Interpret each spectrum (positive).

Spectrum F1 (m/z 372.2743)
- + (up to 5%): 83.0860 [C6H11+] / 107.0856 [C8H11+] / 120.0657 / 121.1014 [C9H13+] / 175.1482 / 231.2106 / 336.2533
- ++ (5 to 20%): 81.0701 [C6H9+] / 88.0395 [C3H6NO2+] / 95.0856 [C7H11+] / 109.1012 [C8H13+] / 135.1170 [C10H15+]
- +++ (20 to 50%): 354.2645 [C20H36NO4+]
- ++++ (over 50%): 106.0500 [C3H8NO3+]
ID: Level 3: related to FA 17:1 amide of serine, with +O (+15.9949 Da). Formula C20H37NO5, [M+H]+. Reads as an extra oxygen (hydroxylated or oxidized form). Treat the relationship as a lead only. RT = 269 s

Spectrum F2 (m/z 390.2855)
- + (up to 5%): 81.0702 [C6H9+] / 97.1014 [C7H13+] / 102.0551 / 109.1011 [C8H13+] / 120.0662 / 336.2537
- ++ (5 to 20%): 88.0396 [C3H6NO2+] / 95.0857 [C7H11+] / 354.2639 / 372.2739 [C20H38NO5+]
- ++++ (over 50%): 106.0500 [C3H8NO3+]
ID: Level 3: related to the [M+H]+ ion of Ser-C17:0, CCCCCCCCCCCCCCCCC(=O)NC(CO)C(=O)O, with +O2 (+31.9898 Da). Likely C20H39NO6, observed as [M+H]+. Most simply two more oxygens, position undetermined. The scaffold is a hypothesis. RT = 250 s

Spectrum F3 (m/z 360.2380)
- + (up to 5%): 81.0702 [C6H9+] / 83.0856 [C6H11+]
- ++ (5 to 20%): 95.0855 [C7H11+] / 97.1013 [C7H13+] / 120.0657 [C4H10NO3+] / 121.1014 [C9H13+] / 177.1639 [C13H21+] / 195.1743 [C13H23O+] / 342.2280 [C18H32NO5+] / 360.2389 [precursor]
- +++ (20 to 50%): 84.0446 [C4H6NO+] / 102.0551 [C4H8NO2+]
- ++++ (over 50%): 130.0500 [C5H8NO3+] / 148.0606 [C5H10NO4+]
ID: C18H34NO6+; most likely C18H33NO6 as [M+H]+. No structure assigned. Class: Carboxylic acids and derivatives. RT = 268 s.
Possible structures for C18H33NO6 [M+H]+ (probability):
- 3-hydroxytridecanoyl glutamic acid, CCCCCCCCCCC(O)CC(=O)NC(CCC(=O)O)C(=O)O (in silico) 0.12
- other 0.88

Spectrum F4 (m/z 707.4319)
- + (up to 5%): 86.0834 / 133.9784 / 218.1172 [C13H16NO2+] / 267.1680 [C12H24N2NaO3+] / 341.0497 / 365.2530
- ++ (5 to 20%): 320.2314 [C16H31N3NaO2+] / 391.2691 / 481.2650 / 594.3492
- +++ (20 to 50%): 463.2519
- ++++ (over 50%): 707.4320 [precursor]
ID: C33H60N6NaO9+; most likely C33H60N6O9 as [M+Na]+. No structure assigned. RT = 268 s

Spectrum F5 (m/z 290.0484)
- + (up to 5%): 160.0401
- ++ (5 to 20%): 210.0557 [C13H8NO2+] / 216.0117 [C11H6NO2S+] / 227.0166 [C13H7O2S+]
- ++++ (over 50%): 244.0430 [C13H10NO2S+] / 290.0485 [precursor]
ID: C14H12NO4S+; most likely C14H11NO4S as [M+H]+. No structure assigned. RT = 225 s

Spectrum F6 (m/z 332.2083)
- ++ (5 to 20%): 81.0701 [C6H9+] / 83.0858 [C6H11+] / 93.0700 [C7H9+] / 120.0658 [C4H10NO3+] / 123.1170 [C9H15+] / 149.1327 [C11H17+] / 314.1969 [C16H28NO5+]
- +++ (20 to 50%): 84.0445 [C4H6NO+] / 102.0551 [C4H8NO2+] / 106.0498 [C3H8NO3+] / 209.1536 [C13H21O2+]
- ++++ (over 50%): 130.0500 [C5H8NO3+] / 148.0605 [C5H10NO4+] / 149.0599 [C9H9O2+]
ID: C16H30NO6+; most likely C16H29NO6 as [M+H]+. No structure assigned. Class: Carboxylic acids and derivatives. RT = 227 s.
Possible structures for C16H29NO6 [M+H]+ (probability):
- 3-hydroxyundecanoyl glutamic acid, CCCCCCCCC(O)CC(=O)NC(CCC(=O)O)C(=O)O (in silico) 0.12
- other 0.88

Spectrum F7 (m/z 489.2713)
- ++ (5 to 20%): 118.0655 [C8H8N+] / 156.1020 [C8H14NO2+] / 214.1227 [C14H16NO+] / 231.1495 [C14H19N2O+] / 242.1179 [C15H16NO2+] / 334.1756 [C17H24N3O4+]
- +++ (20 to 50%): 132.0809 [C9H10N+] / 132.1021 [C6H14NO2+] / 175.0871 [C10H11N2O+] / 259.1447 [C15H19N2O2+]
- ++++ (over 50%): 86.0966 [C5H12N+] / 128.1072 [C7H14NO+] / 203.0818 [C11H11N2O2+] / 301.1553 [C17H21N2O3+]
ID: C25H37N4O6+; most likely C25H36N4O6 as [M+H]+. No structure assigned. Class: Polypeptides. RT = 236 s

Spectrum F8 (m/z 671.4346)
- ++ (5 to 20%): 215.1017 / 229.1185 [C10H17N2O4+] / 231.1705 [C11H23N2O3+] / 282.1817 [C14H24N3O3+] / 427.2555 [C20H35N4O6+] / 441.2743 [C23H39NO7+•]
- +++ (20 to 50%): 185.1652 [C10H21N2O+] / 199.1804 [C11H23N2O+] / 201.1234 [C9H17N2O3+] / 213.1599 [C11H21N2O2+] / 227.1755 [C12H23N2O2+] / 328.1870 [C15H26N3O5+] / 671.4357 [precursor]
- ++++ (over 50%): 86.0966 [C5H12N+]
ID: C32H59N6O9+; most likely C32H58N6O9 as [M+H]+. No structure assigned. Class: Polypeptides. RT = 255 s

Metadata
Species: Bacillus subtilis
Acquired on: Q Exactive
Data set: Bacillus-Fungus interaction IV
Accession: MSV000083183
